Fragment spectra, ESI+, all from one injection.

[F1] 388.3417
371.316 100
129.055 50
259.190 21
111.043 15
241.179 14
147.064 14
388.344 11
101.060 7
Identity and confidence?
Ion formula C22H46NO4+; adduct and structure open. Likely class: Fatty Acyls. Estimated probability 1.00. tR 3.4 min.

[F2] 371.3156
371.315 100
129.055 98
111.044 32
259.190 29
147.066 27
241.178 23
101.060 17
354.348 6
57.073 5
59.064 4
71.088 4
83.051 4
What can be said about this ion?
Ion formula C22H43O4+; adduct and structure open. Estimated probability 1.00. tR 4.2 min.

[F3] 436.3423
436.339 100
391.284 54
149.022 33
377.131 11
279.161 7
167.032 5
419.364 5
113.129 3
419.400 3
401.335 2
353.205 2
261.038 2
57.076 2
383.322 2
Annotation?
Not annotated. tR 3.5 min.

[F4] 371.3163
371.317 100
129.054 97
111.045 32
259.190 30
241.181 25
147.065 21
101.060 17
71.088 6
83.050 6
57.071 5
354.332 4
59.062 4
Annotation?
Ion formula C22H43O4+; adduct and structure open. Estimated probability 1.00. tR 3.4 min.

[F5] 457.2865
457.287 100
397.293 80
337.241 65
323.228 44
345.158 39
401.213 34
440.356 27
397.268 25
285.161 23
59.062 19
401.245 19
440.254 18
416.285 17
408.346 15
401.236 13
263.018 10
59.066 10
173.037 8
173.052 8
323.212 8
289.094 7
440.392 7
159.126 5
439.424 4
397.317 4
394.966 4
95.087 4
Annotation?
Unassigned. tR 3.8 min.

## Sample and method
Method: positive mode QTOF lipidomics
Run type: pooled QC
Project: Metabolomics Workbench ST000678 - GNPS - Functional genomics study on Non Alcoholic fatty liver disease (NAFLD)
